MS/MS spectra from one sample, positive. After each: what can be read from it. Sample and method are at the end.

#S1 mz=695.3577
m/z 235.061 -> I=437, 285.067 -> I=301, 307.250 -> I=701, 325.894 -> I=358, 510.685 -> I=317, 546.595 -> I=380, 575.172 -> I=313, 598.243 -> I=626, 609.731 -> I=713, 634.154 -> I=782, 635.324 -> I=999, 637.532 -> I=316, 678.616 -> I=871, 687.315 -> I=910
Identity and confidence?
Unassigned. Elutes at 1337 s.

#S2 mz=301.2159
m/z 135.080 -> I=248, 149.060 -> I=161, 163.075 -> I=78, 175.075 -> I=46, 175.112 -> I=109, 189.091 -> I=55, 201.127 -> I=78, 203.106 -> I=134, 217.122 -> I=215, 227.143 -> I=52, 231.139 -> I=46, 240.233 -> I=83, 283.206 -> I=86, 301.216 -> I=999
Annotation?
Ion formula C20H29O2+; adduct and structure open. Elutes at 932 s.
Peaks:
135.080 C9H11O+ (loss of C11H18O)
149.060 C9H9O2+ (loss of C11H20)
163.075 C10H11O2+ (loss of C10H18)
175.075 C11H11O2+ (loss of C9H18)
175.112 C12H15O+ (loss of C8H14O)
189.091 C12H13O2+ (loss of C8H16)
201.127 C14H17O+ (loss of C6H12O)
203.106 C13H15O2+ (loss of C7H14)
217.122 C14H17O2+ (loss of C6H12)
227.143 C16H19O+ (loss of C4H10O)
283.206 C20H27O+ (loss of H2O)
301.216 precursor

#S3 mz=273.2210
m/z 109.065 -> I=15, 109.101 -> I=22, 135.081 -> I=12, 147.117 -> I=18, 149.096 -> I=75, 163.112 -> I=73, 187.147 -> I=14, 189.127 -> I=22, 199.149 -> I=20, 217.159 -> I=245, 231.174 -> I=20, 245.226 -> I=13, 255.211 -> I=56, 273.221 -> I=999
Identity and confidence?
Ion formula C19H29O+; adduct and structure open. Elutes at 958 s.
Peaks:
109.065 C7H9O+ (loss of C12H20)
109.101 C8H13+ (loss of C11H16O)
135.081 C9H11O+ (loss of C10H18)
147.117 C11H15+ (loss of C8H14O)
149.096 C10H13O+ (loss of C9H16)
163.112 C11H15O+ (loss of C8H14)
187.147 C14H19+ (loss of C5H10O)
189.127 C13H17O+ (loss of C6H12)
199.149 C15H19+ (loss of C4H10O)
217.159 C15H21O+ (loss of C4H8)
231.174 C16H23O+ (loss of C3H6)
245.226 C18H29+ (loss of CO)
255.211 C19H27+ (loss of H2O)
273.221 precursor

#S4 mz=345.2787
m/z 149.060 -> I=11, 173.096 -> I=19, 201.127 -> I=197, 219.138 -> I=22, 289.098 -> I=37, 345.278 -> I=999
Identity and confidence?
Ion formula C23H37O2+; adduct and structure open. Elutes at 1750 s.
Peaks:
149.060 C9H9O2+ (loss of C14H28)
173.096 C12H13O+ (loss of C11H24O)
201.127 C14H17O+ (loss of C9H20O)
219.138 C14H19O2+ (loss of C9H18)
345.278 precursor

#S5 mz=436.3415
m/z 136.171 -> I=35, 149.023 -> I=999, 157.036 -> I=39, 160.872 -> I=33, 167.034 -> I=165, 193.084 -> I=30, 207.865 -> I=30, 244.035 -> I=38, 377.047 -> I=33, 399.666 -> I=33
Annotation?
Ion formula C26H46NO4+; adduct and structure open. Class: Benzene and substituted derivatives. Elutes at 1915 s.
Peaks:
149.023 C8H5O3+
167.034 C8H7O4+
Possible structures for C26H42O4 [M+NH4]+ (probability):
17% Dinonyl phthalate, CCCCCCCCCOC(=O)c1ccccc1C(=O)OCCCCCCCCC
9% 2-octadecoxycarbonylbenzoic acid, CCCCCCCCCCCCCCCCCCOC(=O)c1ccccc1C(=O)O
7% Octyl decyl phthalate, CCCCCCCCCCOC(=O)c1ccccc1C(=O)OCCCCCCCC
3% Di(2,6-dimethyl-4-heptyl) phthalate, CC(C)CC(CC(C)C)OC(=O)c1ccccc1C(=O)OC(CC(C)C)CC(C)C
64% none of these

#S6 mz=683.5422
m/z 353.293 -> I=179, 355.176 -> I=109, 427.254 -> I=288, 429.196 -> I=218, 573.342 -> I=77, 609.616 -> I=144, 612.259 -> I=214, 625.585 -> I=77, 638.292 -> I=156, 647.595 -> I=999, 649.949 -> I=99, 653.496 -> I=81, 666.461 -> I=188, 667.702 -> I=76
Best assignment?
Not annotated. Elutes at 1452 s.

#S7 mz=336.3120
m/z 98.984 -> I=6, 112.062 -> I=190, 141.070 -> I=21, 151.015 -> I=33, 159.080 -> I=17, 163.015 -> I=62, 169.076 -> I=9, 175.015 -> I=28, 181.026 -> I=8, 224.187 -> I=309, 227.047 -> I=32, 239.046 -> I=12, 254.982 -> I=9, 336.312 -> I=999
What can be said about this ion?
C19H38N5+; most likely C19H37N5 as [M+H]+. No structure assigned. Class: Triazines. Elutes at 1361 s.
Peaks:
141.070 C11H9+ (loss of C8H29N5)
224.187 C11H22N5+ (loss of C8H16)
336.312 precursor
Possible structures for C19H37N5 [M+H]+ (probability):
49% CC(C)(C)CC(C)(C)Nc1ncnc(NC(C)(C)CC(C)(C)C)n1
6% 2-N,4-N-bis(2-ethylhexyl)-1,3,5-triazine-2,4-diamine, CCCCC(CC)CNc1ncnc(NCC(CC)CCCC)n1
5% CCC(C)(C)C(C)(C)Nc1ncnc(NC(C)(C)C(C)(C)CC)n1
40% none of these

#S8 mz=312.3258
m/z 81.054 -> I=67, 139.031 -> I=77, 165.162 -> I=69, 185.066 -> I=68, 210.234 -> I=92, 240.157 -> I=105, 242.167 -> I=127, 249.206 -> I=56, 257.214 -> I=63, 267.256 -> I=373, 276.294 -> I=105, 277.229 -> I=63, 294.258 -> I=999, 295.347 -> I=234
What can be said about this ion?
No confident match or formula. Elutes at 1935 s.

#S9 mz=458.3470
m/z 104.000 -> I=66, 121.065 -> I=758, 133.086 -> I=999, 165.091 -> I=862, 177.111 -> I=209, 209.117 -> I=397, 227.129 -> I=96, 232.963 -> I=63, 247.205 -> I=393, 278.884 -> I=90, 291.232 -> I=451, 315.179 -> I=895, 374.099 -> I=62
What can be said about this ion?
C25H48NO6+; most likely C25H44O6 as [M+NH4]+. No structure assigned. Class: Benzene and substituted derivatives. Elutes at 994 s.
Peaks:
121.065 C8H9O+
165.091 C10H13O2+
209.117 C12H17O3+
247.205 C17H27O+
315.179 C16H27O6+ (loss of C9H21N)
Possible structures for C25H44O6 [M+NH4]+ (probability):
43% CCCCCCC(C)(C)c1ccc(OCCOCCOCCOCCOCCO)cc1
11% CCCCCCCCCc1ccc(OCCOCCOCCOCCOCCO)cc1
4% CCCCCC(C)(CC)c1ccc(OCCOCCOCCOCCOCCO)cc1
4% CCC(C)CCC(CC)c1ccc(OCCOCCOCCOCCOCCO)cc1
38% none of these

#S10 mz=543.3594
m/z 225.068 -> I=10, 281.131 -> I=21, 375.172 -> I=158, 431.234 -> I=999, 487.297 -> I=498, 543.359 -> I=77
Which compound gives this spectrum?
C33H52O4P+; most likely C33H51O4P as [M+H]+. No structure assigned. Elutes at 2221 s.
Peaks:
375.172 C21H28O4P+ (loss of C12H24)
431.234 C25H36O4P+ (loss of C8H16)
487.297 C29H44O4P+ (loss of C4H8)
543.359 precursor
Possible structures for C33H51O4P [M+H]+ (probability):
11% CCC(C)OP1(=O)Oc2c(cc(C(C)(C)C)cc2C(C)(C)C)Cc2cc(C(C)(C)C)cc(C(C)(C)C)c2O1
89% none of these

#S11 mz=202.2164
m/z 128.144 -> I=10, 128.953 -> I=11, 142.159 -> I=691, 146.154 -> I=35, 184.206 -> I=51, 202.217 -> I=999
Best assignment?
C12H28NO+; most likely C12H27NO as [M+H]+. No structure assigned. Elutes at 1159 s.
Peaks:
142.159 C9H20N+ (loss of C3H8O)
146.154 C8H20NO+ (loss of C4H8)
184.206 C12H26N+ (loss of H2O)
202.217 precursor

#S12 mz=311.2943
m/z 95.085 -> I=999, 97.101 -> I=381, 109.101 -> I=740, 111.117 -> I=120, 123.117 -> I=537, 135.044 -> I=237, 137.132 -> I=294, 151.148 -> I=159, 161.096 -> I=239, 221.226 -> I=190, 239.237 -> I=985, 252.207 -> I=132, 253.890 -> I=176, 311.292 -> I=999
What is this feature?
Ion formula C20H39O2+; adduct and structure open. Elutes at 1876 s.
Peaks:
95.085 C7H11+
97.101 C7H13+
109.101 C8H13+
111.117 C8H15+
123.117 C9H15+ (loss of C11H24O2)
137.132 C10H17+ (loss of C10H22O2)
151.148 C11H19+ (loss of C9H20O2)
221.226 C16H29+ (loss of C4H10O2)
239.237 C16H31O+ (loss of C4H8O)
311.292 precursor

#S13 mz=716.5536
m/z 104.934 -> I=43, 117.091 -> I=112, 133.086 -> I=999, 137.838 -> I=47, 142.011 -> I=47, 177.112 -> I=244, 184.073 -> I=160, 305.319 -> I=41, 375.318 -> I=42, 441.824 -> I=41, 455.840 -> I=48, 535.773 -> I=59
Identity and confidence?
C36H78NO12+; most likely C36H74O12 as [M+NH4]+. No structure assigned. Elutes at 1265 s.
Peaks:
117.091 C6H13O2+
133.086 C6H13O3+
177.112 C8H17O4+
184.073 C9H12O4+•
305.319 C22H41+
Possible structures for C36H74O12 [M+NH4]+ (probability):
52% CCCCCCCCCCCCCCOCCOCCOCCOCCOCCOCCOCCOCCOCCOCCOCCO
48% none of these

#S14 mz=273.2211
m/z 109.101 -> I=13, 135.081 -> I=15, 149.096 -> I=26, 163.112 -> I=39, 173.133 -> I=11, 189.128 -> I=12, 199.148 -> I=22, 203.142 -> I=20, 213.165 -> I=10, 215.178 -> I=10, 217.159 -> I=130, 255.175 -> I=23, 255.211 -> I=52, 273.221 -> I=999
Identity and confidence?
Ion formula C19H29O+; adduct and structure open. Elutes at 897 s.
Peaks:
109.101 C8H13+ (loss of C11H16O)
135.081 C9H11O+ (loss of C10H18)
149.096 C10H13O+ (loss of C9H16)
163.112 C11H15O+ (loss of C8H14)
173.133 C13H17+ (loss of C6H12O)
199.148 C15H19+ (loss of C4H10O)
203.142 C14H19O+ (loss of C5H10)
217.159 C15H21O+ (loss of C4H8)
255.211 C19H27+ (loss of H2O)
273.221 precursor

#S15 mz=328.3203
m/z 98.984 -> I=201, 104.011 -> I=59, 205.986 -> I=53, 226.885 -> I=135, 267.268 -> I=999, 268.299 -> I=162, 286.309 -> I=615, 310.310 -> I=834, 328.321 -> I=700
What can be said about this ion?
C20H42NO2+; most likely C20H41NO2 as [M+H]+. No structure assigned. Elutes at 1554 s.
Peaks:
267.268 C18H35O+ (loss of C2H7NO)
268.299 C18H38N+ (loss of C2H4O2)
286.309 C18H40NO+ (loss of C2H2O)
310.310 C20H40NO+ (loss of H2O)
328.321 precursor

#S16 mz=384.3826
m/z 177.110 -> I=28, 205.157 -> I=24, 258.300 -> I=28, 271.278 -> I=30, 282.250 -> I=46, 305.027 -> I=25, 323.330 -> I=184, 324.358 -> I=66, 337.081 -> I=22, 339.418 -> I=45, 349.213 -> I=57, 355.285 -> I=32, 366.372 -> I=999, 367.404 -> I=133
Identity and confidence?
Ion formula C24H50NO2+; adduct and structure open. Elutes at 2306 s.
Peaks:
323.330 C22H43O+ (loss of C2H7NO)
366.372 C24H48NO+ (loss of H2O)

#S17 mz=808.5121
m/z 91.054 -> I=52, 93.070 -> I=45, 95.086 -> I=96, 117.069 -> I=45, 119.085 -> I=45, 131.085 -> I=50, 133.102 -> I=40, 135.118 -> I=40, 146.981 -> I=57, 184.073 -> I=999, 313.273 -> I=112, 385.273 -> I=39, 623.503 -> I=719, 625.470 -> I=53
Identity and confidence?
C44H75NO10P+; most likely C44H74NO10P as [M+H]+. No structure assigned. Class: Glycerophospholipids. Elutes at 2569 s.
Peaks:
91.054 C7H7+
93.070 C7H9+
95.086 C7H11+
117.069 C9H9+
119.085 C9H11+
131.085 C10H11+
133.102 C10H13+
184.073 C5H15NO4P+
313.273 C19H37O3+

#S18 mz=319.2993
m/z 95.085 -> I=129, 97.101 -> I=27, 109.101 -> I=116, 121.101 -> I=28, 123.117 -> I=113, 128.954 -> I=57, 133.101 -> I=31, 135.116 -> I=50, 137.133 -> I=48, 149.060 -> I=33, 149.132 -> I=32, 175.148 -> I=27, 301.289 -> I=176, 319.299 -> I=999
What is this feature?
Ion formula C22H39O+; adduct and structure open. Class: Fatty Acyls. Elutes at 1224 s.
Peaks:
95.085 C7H11+
97.101 C7H13+
109.101 C8H13+
121.101 C9H13+ (loss of C13H26O)
123.117 C9H15+ (loss of C13H24O)
133.101 C10H13+ (loss of C12H26O)
135.116 C10H15+ (loss of C12H24O)
137.133 C10H17+ (loss of C12H22O)
149.132 C11H17+ (loss of C11H22O)
175.148 C13H19+ (loss of C9H20O)
301.289 C22H37+ (loss of H2O)
319.299 precursor

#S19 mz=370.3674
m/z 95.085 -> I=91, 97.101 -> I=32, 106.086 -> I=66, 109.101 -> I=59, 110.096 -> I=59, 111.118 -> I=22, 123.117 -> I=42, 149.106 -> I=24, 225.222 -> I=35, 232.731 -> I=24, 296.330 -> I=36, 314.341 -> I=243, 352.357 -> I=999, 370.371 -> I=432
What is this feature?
C23H48NO2+; most likely C23H47NO2 as [M+H]+. No structure assigned. Elutes at 2097 s.
Peaks:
95.085 C7H11+
106.086 C4H12NO2+
109.101 C8H13+
110.096 C7H12N+
123.117 C9H15+
314.341 C20H44NO+ (loss of C3H4O)
352.357 C23H46NO+ (loss of H2O)
370.371 precursor

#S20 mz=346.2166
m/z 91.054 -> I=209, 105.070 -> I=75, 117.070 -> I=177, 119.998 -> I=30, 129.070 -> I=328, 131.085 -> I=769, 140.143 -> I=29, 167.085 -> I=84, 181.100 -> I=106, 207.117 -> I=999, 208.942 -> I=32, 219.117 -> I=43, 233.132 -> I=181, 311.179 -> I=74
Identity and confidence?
Tentative composition C24H28NO+. Elutes at 946 s.
Peaks:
91.054 C7H7+
105.070 C8H9+
117.070 C9H9+
129.070 C10H9+
131.085 C10H11+
167.085 C13H11+ (loss of C11H17NO)
181.100 C14H13+ (loss of C10H15NO)
207.117 C16H15+ (loss of C8H13NO)
219.117 C17H15+ (loss of C7H13NO)
233.132 C18H17+ (loss of C6H11NO)
311.179 C24H23+ (loss of H2O + NH3)

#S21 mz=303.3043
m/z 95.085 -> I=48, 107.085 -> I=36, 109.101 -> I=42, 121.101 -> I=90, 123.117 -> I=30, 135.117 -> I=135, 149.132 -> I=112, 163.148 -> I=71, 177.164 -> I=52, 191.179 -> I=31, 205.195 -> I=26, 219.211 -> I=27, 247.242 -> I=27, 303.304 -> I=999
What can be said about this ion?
Ion formula C22H39+; adduct and structure open. Elutes at 2201 s.
Peaks:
95.085 C7H11+
107.085 C8H11+ (loss of C14H28)
109.101 C8H13+ (loss of C14H26)
121.101 C9H13+ (loss of C13H26)
123.117 C9H15+ (loss of C13H24)
135.117 C10H15+ (loss of C12H24)
149.132 C11H17+ (loss of C11H22)
163.148 C12H19+ (loss of C10H20)
177.164 C13H21+ (loss of C9H18)
191.179 C14H23+ (loss of C8H16)
205.195 C15H25+ (loss of C7H14)
219.211 C16H27+ (loss of C6H12)
247.242 C18H31+ (loss of C4H8)
303.304 precursor

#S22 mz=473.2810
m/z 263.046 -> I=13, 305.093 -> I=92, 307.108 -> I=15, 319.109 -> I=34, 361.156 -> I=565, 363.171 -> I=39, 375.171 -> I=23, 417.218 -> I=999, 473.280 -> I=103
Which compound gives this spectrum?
C28H42O4P+; most likely C28H41O4P as [M+H]+. No structure assigned. Class: Organic phosphoric acids and derivatives. Elutes at 1694 s.
Peaks:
305.093 C16H18O4P+ (loss of C12H24)
361.156 C20H26O4P+ (loss of C8H16)
417.218 C24H34O4P+ (loss of C4H8)
473.280 precursor
Possible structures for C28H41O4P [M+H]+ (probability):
44% CC(C)(C)c1cc2c(c(C(C)(C)C)c1)OP(=O)(O)Oc1c-2cc(C(C)(C)C)cc1C(C)(C)C
3% CCCc1cc2c(c(C(C)(C)C)c1)OP(=O)(O)Oc1c(cc(CCC)cc1C(C)(C)C)CC2
53% none of these

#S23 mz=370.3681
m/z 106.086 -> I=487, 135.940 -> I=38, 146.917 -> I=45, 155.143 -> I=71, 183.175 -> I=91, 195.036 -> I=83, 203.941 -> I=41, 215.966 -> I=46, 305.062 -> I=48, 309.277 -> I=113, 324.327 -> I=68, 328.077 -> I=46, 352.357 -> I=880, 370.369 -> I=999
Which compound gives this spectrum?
Ion formula C23H48NO2+; adduct and structure open. Elutes at 1413 s.
Peaks:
106.086 C4H12NO2+
155.143 C10H19O+
183.175 C12H23O+ (loss of C11H25NO)
324.327 C21H42NO+ (loss of C2H6O)
352.357 C23H46NO+ (loss of H2O)
370.369 precursor

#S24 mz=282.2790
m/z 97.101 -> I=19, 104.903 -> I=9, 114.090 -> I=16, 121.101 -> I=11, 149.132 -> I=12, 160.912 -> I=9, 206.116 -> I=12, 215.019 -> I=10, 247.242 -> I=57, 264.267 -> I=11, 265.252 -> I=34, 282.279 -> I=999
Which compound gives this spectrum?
Ion formula C18H36NO+; adduct and structure open. Class: Fatty Acyls. Elutes at 1958 s.
Peaks:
97.101 C7H13+ (loss of C11H23NO)
114.090 C6H12NO+ (loss of C12H24)
121.101 C9H13+ (loss of C9H23NO)
149.132 C11H17+ (loss of C7H19NO)
247.242 C18H31+ (loss of H2O + NH3)
264.267 C18H34N+ (loss of H2O)
265.252 C18H33O+ (loss of NH3)
282.279 precursor

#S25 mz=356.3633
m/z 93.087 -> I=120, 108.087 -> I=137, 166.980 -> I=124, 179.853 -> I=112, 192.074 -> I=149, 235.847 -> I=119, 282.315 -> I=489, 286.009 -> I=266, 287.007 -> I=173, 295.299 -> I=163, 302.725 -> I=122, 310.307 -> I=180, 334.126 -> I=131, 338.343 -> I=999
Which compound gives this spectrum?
Unassigned. Elutes at 1801 s.

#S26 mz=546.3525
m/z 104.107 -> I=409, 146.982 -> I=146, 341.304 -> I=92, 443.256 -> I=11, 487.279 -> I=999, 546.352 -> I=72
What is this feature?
LPC 18:0, C26H54NO7P, [M+Na]+ (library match). Elutes at 1417 s.
Peaks:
104.107 C5H14NO+
146.982 C2H5NaO4P+
341.304 C21H41O3+
487.279 C23H45NaO7P+ (loss of C3H9N)
546.352 precursor

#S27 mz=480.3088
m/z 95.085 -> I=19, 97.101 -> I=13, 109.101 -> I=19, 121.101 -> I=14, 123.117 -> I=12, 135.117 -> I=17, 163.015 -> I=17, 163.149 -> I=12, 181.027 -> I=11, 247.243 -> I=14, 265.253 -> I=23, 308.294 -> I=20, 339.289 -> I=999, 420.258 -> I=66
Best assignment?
lysophosphatidylethanolamine; LPE 18:1; C23H46NO7P; [M+H]+. Elutes at 1155 s.
Peaks:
339.289 C21H39O3+ (loss of C2H8NO4P)

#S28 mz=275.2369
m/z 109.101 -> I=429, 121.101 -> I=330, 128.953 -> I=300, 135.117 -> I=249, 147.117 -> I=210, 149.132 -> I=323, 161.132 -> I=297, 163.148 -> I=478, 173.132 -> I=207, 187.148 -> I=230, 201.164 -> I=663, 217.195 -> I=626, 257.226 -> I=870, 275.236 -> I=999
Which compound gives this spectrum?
Ion formula C19H31O+; adduct and structure open. Elutes at 1726 s.
Peaks:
109.101 C8H13+ (loss of C11H18O)
121.101 C9H13+ (loss of C10H18O)
135.117 C10H15+ (loss of C9H16O)
147.117 C11H15+ (loss of C8H16O)
149.132 C11H17+ (loss of C8H14O)
161.132 C12H17+ (loss of C7H14O)
163.148 C12H19+ (loss of C7H12O)
173.132 C13H17+ (loss of C6H14O)
187.148 C14H19+ (loss of C5H12O)
201.164 C15H21+ (loss of C4H10O)
217.195 C16H25+ (loss of C3H6O)
257.226 C19H29+ (loss of H2O)
275.236 precursor
Possible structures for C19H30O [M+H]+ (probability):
23% Androstenol, CC12C=CCC1C1CCC3CC(O)CCC3(C)C1CC2
4% C=C1CCCC2(C)C1CCC13CCC(CC12)C(C)(O)C3
73% none of these

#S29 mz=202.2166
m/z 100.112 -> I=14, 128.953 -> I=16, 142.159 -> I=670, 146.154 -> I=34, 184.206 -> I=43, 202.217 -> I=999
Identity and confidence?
C12H28NO+; most likely C12H27NO as [M+H]+. No structure assigned. Elutes at 1241 s.
Peaks:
142.159 C9H20N+ (loss of C3H8O)
146.154 C8H20NO+ (loss of C4H8)
184.206 C12H26N+ (loss of H2O)
202.217 precursor

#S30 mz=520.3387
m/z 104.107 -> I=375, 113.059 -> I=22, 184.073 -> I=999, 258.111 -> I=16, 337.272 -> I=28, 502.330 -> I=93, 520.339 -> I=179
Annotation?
LPC 18:2, C26H50NO7P, [M+H]+; lysophosphatidylcholine by its class-specific fragments. Elutes at 1001 s.
Peaks:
104.107 C5H14NO+
184.073 C5H15NO4P+
502.330 C26H49NO6P+ (loss of H2O)
520.339 precursor

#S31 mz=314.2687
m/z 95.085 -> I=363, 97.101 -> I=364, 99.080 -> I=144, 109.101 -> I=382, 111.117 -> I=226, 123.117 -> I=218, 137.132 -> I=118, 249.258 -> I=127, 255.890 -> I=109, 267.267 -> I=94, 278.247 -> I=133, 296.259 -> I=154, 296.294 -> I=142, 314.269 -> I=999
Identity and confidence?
C18H36NO3+; most likely C18H35NO3 as [M+H]+. No structure assigned. Elutes at 1311 s.
Peaks:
95.085 C7H11+
97.101 C7H13+
99.080 C6H11O+
109.101 C8H13+
111.117 C8H15+
123.117 C9H15+ (loss of C9H21NO3)
137.132 C10H17+ (loss of C8H19NO3)
278.247 C18H32NO+ (loss of 2 H2O)
296.259 C18H34NO2+ (loss of H2O)
314.269 precursor

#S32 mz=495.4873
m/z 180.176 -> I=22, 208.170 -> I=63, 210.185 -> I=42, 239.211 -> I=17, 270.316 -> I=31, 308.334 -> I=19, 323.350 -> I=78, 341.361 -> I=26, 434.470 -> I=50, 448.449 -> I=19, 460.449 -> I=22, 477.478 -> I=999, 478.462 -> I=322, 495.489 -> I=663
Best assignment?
C31H63N2O2+; most likely C31H62N2O2 as [M+H]+. No structure assigned. Elutes at 2065 s.
Peaks:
208.170 C13H22NO+
210.185 C13H24NO+
434.470 C30H60N+ (loss of CH3NO2)
477.478 C31H61N2O+ (loss of H2O)
478.462 C31H60NO2+ (loss of NH3)
495.489 precursor

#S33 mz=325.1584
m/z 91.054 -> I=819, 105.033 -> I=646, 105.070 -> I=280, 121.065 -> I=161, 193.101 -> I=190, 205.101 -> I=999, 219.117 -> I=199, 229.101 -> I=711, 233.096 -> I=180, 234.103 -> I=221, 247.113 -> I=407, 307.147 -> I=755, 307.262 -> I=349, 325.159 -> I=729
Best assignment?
Tentative composition C24H21O+. Elutes at 853 s.
Peaks:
91.054 C7H7+
105.033 C7H5O+
105.070 C8H9+
121.065 C8H9O+
193.101 C15H13+ (loss of C9H8O)
205.101 C16H13+ (loss of C8H8O)
219.117 C17H15+ (loss of C7H6O)
229.101 C18H13+ (loss of C6H8O)
233.096 C17H13O+ (loss of C7H8)
234.103 C17H14O+•
307.147 C24H19+ (loss of H2O)
325.159 precursor

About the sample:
Species: Homo sapiens
Mass spectrometer: LTQ Orbitrap Velos
Study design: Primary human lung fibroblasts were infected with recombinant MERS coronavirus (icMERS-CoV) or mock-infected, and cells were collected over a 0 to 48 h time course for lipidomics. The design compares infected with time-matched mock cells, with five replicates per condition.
This injection: treatment: icMERS-CoV infection; time: 12 h; material: primary lung fibroblasts; method: lipidomics LC-MS/MS, positive mode, HSS T3, LTQ Orbitrap Velos
Study: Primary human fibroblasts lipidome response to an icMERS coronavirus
